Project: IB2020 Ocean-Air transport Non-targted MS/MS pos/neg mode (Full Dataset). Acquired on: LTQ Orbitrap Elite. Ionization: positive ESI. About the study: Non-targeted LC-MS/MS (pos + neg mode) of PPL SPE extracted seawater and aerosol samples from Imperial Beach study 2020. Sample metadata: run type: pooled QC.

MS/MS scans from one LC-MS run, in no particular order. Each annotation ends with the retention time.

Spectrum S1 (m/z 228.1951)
strong (>30%): 228.1949 [C13H26NO2+ (precursor)] 210.1841 [C13H24NO+] 193.1581 [C13H21O+] 175.1474 [C13H19+] 109.1007 [C8H13+] 95.0850 [C7H11+]
medium (5-30%): 211.1682 [C13H23O2+] 210.1676 151.1475 [C11H19+] 151.1115 [C10H15O+] 149.1321 [C11H17+] 147.1162 [C11H15+] 141.0906 [C8H13O2+] 137.0960 135.1168 [C10H15+] 133.1004 [C10H13+] 129.0908 [C7H13O2+] 123.1168 [C9H15+] 119.0850 [C9H11+] 111.0798 [C7H11O+] 107.0852 [C8H11+] 101.1147 100.1115 [C6H14N+] 97.1007 [C7H13+] 97.0647 [C6H9O+] 83.0850 [C6H11+] 81.0693 [C6H9+] 69.0701 [C5H9+]
Result: The ion is C13H26NO2+. Estimated probability 1.00. Retention 7.2 min.

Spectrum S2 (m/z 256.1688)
strong (>30%): 167.0847 [C13H11+]
weak (<5%): 56.0503 52.0639 52.0444
Result: The ion is C17H22NO+. Likely class: Benzene and substituted derivatives. Estimated probability 1.00. Retention 9.8 min.

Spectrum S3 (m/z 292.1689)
strong (>30%): 292.1685 [C20H22NO+ (precursor)]
medium (5-30%): 274.1579 [C20H20N+] 247.1108 [C18H15O+] 229.1004 [C18H13+] 219.1161 [C17H15+] 84.0803 [C5H10N+]
weak (<5%): 219.0787 [C16H11O+] 203.0846 [C16H11+] 193.1005 [C15H13+] 191.0837 [C15H11+] 178.0769 [C14H10+•] 159.0942 91.0536 [C7H7+] 58.0654 [C3H8N+]
Result: Likely formula C20H21NO ([M+H]+, ion C20H22NO+). Likely class: Dibenzocycloheptenes. Estimated probability 0.92. Retention 5.1 min.
Structure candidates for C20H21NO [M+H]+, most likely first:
CN(C)CCC=C1c2ccccc2C2OC2c2ccccc21, p=0.24
CN(C)CCC=C1c2ccccc2CC(=O)c2ccccc21 (in silico), p=0.14
other, p=0.62

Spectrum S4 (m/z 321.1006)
strong (>30%): 321.1003 [C14H17N4O3S+ (precursor)]
medium (5-30%): 255.1229 [C14H15N4O+] 204.0430 [C6H10N3O3S+] 198.0212 [C8H8NO3S+ (*S(=O)(=O)c1ccc(N=C(C)O)cc1)] 124.0864 [C6H10N3+ (*Nc1nc(C)cc(C)n1)]
weak (<5%): 216.0324 186.0326 [C6H8N3O2S+ (*S(=O)(=O)Nc1nc(C)cc(C)n1)] 152.0699 150.0545 [C8H8NO2+] 136.0752 [C8H10NO+ (*c1ccc(N=C(C)O)cc1)] 134.0594 [C8H8NO+ (*c1ccc(N=C(C)O)cc1)] 123.0786 118.0645 [C8H8N+] 108.0440
Result: [M+H]+, C14H16N4O3S, CC(O)=Nc1ccc(S(=O)(=O)Nc2nc(C)cc(C)n2)cc1, N4-Acetylsulfamethazine [level 2]. (Benzene and substituted derivatives). Retention 3.7 min.

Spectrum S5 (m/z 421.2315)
strong (>30%): 421.2305 [C18H39NaO7P+ (precursor)] 321.1423 [C12H27NaO6P+] 146.9811 [C2H5NaO4P+]
medium (5-30%): 221.0546 203.0431 [C6H13NaO4P+]
weak (<5%): 280.1434 216.2747 115.0509 61.0502
Result: Likely formula C18H39O7P ([M+Na]+, ion C18H39NaO7P+). Likely class: Organic phosphoric acids and derivatives. Estimated probability 0.99. Retention 9.6 min.
Structure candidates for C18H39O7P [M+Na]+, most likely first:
Tri(butoxyethyl)phosphate, CCCCOCCOP(=O)(OCCOCCCC)OCCOCCCC, p=0.17
other, p=0.83

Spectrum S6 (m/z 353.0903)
strong (>30%): 353.0901 [C14H17N4O5S+ (precursor)]
medium (5-30%): 287.1129 [C14H15N4O3+] 198.0213 [C8H8NO3S+ (*S(=O)(=O)c1ccc(NC(C)=O)cc1)] 156.0763 [C6H10N3O2+ (*Nc1nc(OC)cc(OC)n1)] 155.0684
weak (<5%): 321.0640 [C13H13N4O4S+] 257.1023 [C13H13N4O2+] 236.0330 218.0223 [C6H8N3O4S+ (*S(=O)(=O)Nc1nc(OC)cc(OC)n1)] 216.0319 212.0370 [C9H10NO3S+] 170.0552 164.0697 [C9H10NO2+] 156.0112 154.0606 [C6H8N3O2+ (*Nc1nc(OC)cc(OC)n1)] 152.0702 150.0546 [C8H8NO2+] 134.0596 [C8H8NO+ (*c1ccc(NC(C)=O)cc1)] 124.0383 108.0439 [C6H6NO+]
Result: C14H16N4O5S, seen as [M+H]+. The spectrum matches N4-Acetylsulfadimethoxine, COc1cc(OC)nc(NS(=O)(=O)c2ccc(NC(C)=O)cc2)n1 (MSI level 2). Class: Benzene and substituted derivatives. Retention 5.4 min.

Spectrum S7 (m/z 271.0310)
strong (>30%): 156.0107 [C6H6NO2S+ (*S(=O)(=O)c1ccc(N)cc1)]
medium (5-30%): 271.0300 [C9H11N4O2S2+ (precursor)] 108.0437 [C6H6NO+]
weak (<5%): 116.0267
Result: C9H10N4O2S2, seen as [M+H]+; assigned to sulfamethizole, Cc1nnc(NS(=O)(=O)c2ccc(N)cc2)s1. Likely class: Benzene and substituted derivatives. Estimated probability 0.93. Retention 3.8 min.
Structure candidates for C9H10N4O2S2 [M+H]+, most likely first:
sulfamethizole, Cc1nnc(NS(=O)(=O)c2ccc(N)cc2)s1, p=0.93
other, p=0.07

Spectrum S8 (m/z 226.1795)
strong (>30%): 226.1792 [C13H24NO2+ (precursor)] 180.1740 [C12H22N+]
medium (5-30%): 208.1681 [C13H22NO+] 198.1845 [C12H24NO+] 181.1581 [C12H21O+] 173.1315 [C13H17+] 163.1474 [C12H19+] 95.0848 [C7H11+] 81.0694 [C6H9+]
weak (<5%): 209.1528 [C13H21O2+] 191.1418 [C13H19O+] 190.1586 [C13H20N+] 142.1221 138.1269 [C9H16N+] 135.1162 128.1065 [C7H14NO+] 125.0956 124.1116 [C8H14N+] 123.1162 121.1007 [C9H13+] 114.0909 [C6H12NO+] 111.0798 [C7H11O+] 107.0852 [C8H11+] 100.0755 [C5H10NO+] 97.1005 [C7H13+] 97.0649 [C6H9O+] 93.0697 83.0849 [C6H11+]
Result: The ion is C13H24NO2+. Estimated probability 1.00. Retention 6.4 min.

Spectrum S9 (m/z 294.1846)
strong (>30%): 276.1736 [C20H22N+]
medium (5-30%): 294.1840 [C20H24NO+ (precursor)] 231.1159 [C18H15+]
weak (<5%): 216.0924 191.0849
Result: Likely formula C20H23NO ([M+H]+, ion C20H24NO+). Likely class: Dibenzocycloheptenes. Estimated probability 1.00. Retention 4.5 min.
Structure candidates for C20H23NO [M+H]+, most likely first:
E-10-Hydroxyamitriptyline, CN(C)CCC=C1c2ccccc2CC(O)c2ccccc21, p=0.49
CN(C)CCCC1(O)c2ccccc2C=Cc2ccccc21, p=0.15
CN(C)CCCC1(O)C=c2ccccc2=Cc2ccccc21, p=0.10
other, p=0.26

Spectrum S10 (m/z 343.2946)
strong (>30%): 240.2312 [C15H30NO+]
medium (5-30%): 291.3577 193.1689 177.1692 127.8872
Result: The ion is C19H39N2O3+. Estimated probability 1.00. Retention 7.5 min.

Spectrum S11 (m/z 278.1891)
strong (>30%): 278.1894 [C20H24N+ (precursor)] 233.1318 [C18H17+]
medium (5-30%): 234.1351 117.0694 [C9H9+] 105.0694 [C8H9+] 91.0537 [C7H7+ benzyl/tropylium]
weak (<5%): 218.1082 205.1006 [C16H13+ (*C=C1c2ccccc2CCc2ccccc21)] 191.0850 [C15H11+] 179.0851 [C14H11+] 178.0772 155.0851 [C12H11+] 118.0727 84.0803 [C5H10N+]
Result: Level 2: Amitriptyline | C20H23N | [M+H]+ | CN(C)CCC=C1c2ccccc2CCc2ccccc21. Retention 6.2 min.

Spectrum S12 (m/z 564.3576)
strong (>30%): 133.0855 [C6H13O3+ (*CCOCCOCCO)] 89.0592 [C4H9O2+ (*CCOCCO)]
medium (5-30%): 531.7098 487.7930 463.7806 421.4741 221.1202 216.7684 183.9268 180.8453 177.1117 [C8H17O4+ (*CCOCCOCCOCCO)] 141.1179 136.0444 107.0694 [C4H11O3+ (*OCCOCCO)] 87.0436 [C4H7O2+] 71.9431
weak (<5%): 196.7733
Result: C24H50O13, seen as [M+NH4]+; assigned to dodecaethylene glycol, OCCOCCOCCOCCOCCOCCOCCOCCOCCOCCOCCOCCO. Likely class: Organooxygen compounds. Estimated probability 0.93. Retention 4.0 min.
Structure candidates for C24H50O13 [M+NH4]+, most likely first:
dodecaethylene glycol, OCCOCCOCCOCCOCCOCCOCCOCCOCCOCCOCCOCCO, p=0.93
other, p=0.07

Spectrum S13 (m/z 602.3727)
strong (>30%): 215.1267 [C11H19O4+]
medium (5-30%): 303.1786 [C15H27O6+] 259.1525 [C13H23O5+] 133.0854 [C6H13O3+] 89.0591 [C4H9O2+]
weak (<5%): 573.2470 347.2053 117.8964
Result: Likely formula C27H52O13 ([M+NH4]+, ion C27H56NO13+). Estimated probability 0.96. Retention 6.0 min.
Structure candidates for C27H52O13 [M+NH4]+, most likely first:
O=C(O)CCCCCCCC(=O)OCCOCCOCCOCCOCCOCCOCCOCCOCCO (in silico), p=0.15
O=C(CCCCCCCC(=O)OCCOCCOCCOCCOCCO)OCCOCCOCCOCCO (in silico), p=0.07
other, p=0.78

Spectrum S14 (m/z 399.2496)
strong (>30%): 199.0723 [C6H16O5P+]
medium (5-30%): 299.1608 [C12H28O6P+ (*OP(=O)(OCCOCCCC)OCCOCCCC)] 296.2936 143.0098 [C2H8O5P+] 124.9983 [C2H6O4P+] 101.0955 [C6H13O+ (*CCOCCCC)] 98.9834 [H4O4P+] 83.0850 [C6H11+] 57.0701 [C4H9+ (*CCCC)]
weak (<5%): 243.0975 [C8H20O6P+] 149.9877 149.8271 127.1118 125.0950 111.0411 81.0195 69.0111
Result: [M+H]+, C18H39O7P, CCCCOCCOP(=O)(OCCOCCCC)OCCOCCCC, Tri(butoxyethyl)phosphate [level 2]. Retention 9.6 min.

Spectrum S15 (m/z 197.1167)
strong (>30%): 197.1155 [C11H17O3+ (precursor)] 179.1059 [C11H15O2+]
medium (5-30%): 179.0695 165.0537 161.0955 [C11H13O+] 155.1051 151.1105 [C10H15O+] 151.0743 [C9H11O2+] 151.0378 139.0742 137.0951 [C9H13O+] 137.0584 [C8H9O2+] 135.1162 [C10H15+] 133.1009 [C10H13+] 123.0787 [C8H11O+] 119.0847 [C9H11+] 107.0845 [C8H11+]
weak (<5%): 165.0908 149.9874 149.8792 127.0745 123.0431 [C7H7O2+] 115.0578 109.1005 [C8H13+] 102.0916 99.0437 [C5H7O2+] 90.0129 65.9946
Result: Tentative: Loliolide (C11H16O3, [M+H]+), CC1(C)CC(O)CC2(C)OC(=O)C=C12, or a close isomer. Retention 3.9 min.

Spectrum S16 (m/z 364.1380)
strong (>30%): 336.1064 [C16H18NO7+] 318.0959 [C16H16NO6+] 274.1063 [C15H16NO4+] 256.0958 [C15H14NO3+]
medium (5-30%): 346.1272 [C18H20NO6+] 300.0849 [C16H14NO5+] 292.1167 [C15H18NO5+] 246.0751 [C13H12NO4+] 228.1009 [C14H14NO2+] 228.0651 [C13H10NO3+] 188.1063 [C12H14NO+] 178.0857 [C10H12NO2+]
weak (<5%): 364.1370 [C18H22NO7+ (precursor)] 290.1016 284.1273 [C17H18NO3+] 272.0909 206.1170 180.1005
Result: Likely formula C18H21NO7 ([M+H]+, ion C18H22NO7+). Estimated probability 0.93. Retention 3.4 min.

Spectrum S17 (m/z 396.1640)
strong (>30%): 368.1685 [C18H26NO7+] 350.1579 [C18H24NO6+] 250.1063 [C13H16NO4+]
medium (5-30%): 364.1371 [C18H22NO7+] 350.1220 [C17H20NO7+] 346.1269 [C18H20NO6+] 334.1635 [C18H24NO5+] 332.1467 [C18H22NO5+] 332.1099 [C17H18NO6+] 318.1307 [C17H20NO5+] 318.0947 [C16H16NO6+] 306.1318 [C16H20NO5+] 304.1174 [C16H18NO5+] 300.0849 [C16H14NO5+] 256.0959 222.1116 [C12H16NO3+] 204.1014 [C12H14NO2+] 186.0908 [C12H12NO+] 178.0855 [C10H12NO2+]
weak (<5%): 396.1624 [C19H26NO8+ (precursor)] 378.1515 [C19H24NO7+] 288.1200 [C16H18NO4+] 272.0905 232.0952 228.1000 [C14H14NO2+] 188.1060 176.1055 160.1110
Result: Likely formula C19H25NO8 ([M+H]+, ion C19H26NO8+). Estimated probability 0.88. Retention 4.7 min.

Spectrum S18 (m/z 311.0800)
strong (>30%): 311.0800 [C12H15N4O4S+ (precursor)] 156.0762 [C6H10N3O2+ (*Nc1cc(OC)nc(OC)n1)] 156.0111 [C6H6NO2S+ (*S(=O)(=O)c1ccc(N)cc1)]
medium (5-30%): 245.1027 [C12H13N4O2+] 218.0225 [C6H8N3O4S+ (*S(=O)(=O)Nc1cc(OC)nc(OC)n1)] 108.0440 [C6H6NO+]
weak (<5%): 246.1060 157.0802 157.0145 155.0688
Result: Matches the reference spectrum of Sulfadimethoxine. Formula C12H14N4O4S, ion [M+H]+, structure COc1cc(NS(=O)(=O)c2ccc(N)cc2)nc(OC)n1. Stereochemistry is not determined. Retention 5.3 min.

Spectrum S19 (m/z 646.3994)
strong (>30%): 215.1269 [C11H19O4+]
medium (5-30%): 303.1790 [C15H27O6+] 259.1535 [C13H23O5+] 133.0852 [C6H13O3+] 89.0590 [C4H9O2+]
weak (<5%): 450.1118 347.2046 [C17H31O7+] 320.8403 241.1410 156.9882 108.9603
Result: Likely formula C29H56O14 ([M+NH4]+, ion C29H60NO14+). Estimated probability 0.96. Retention 6.1 min.
Structure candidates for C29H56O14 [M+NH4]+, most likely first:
O=C(O)CCCCCCCC(=O)OCCOCCOCCOCCOCCOCCOCCOCCOCCOCCO (in silico), p=0.16
other, p=0.84
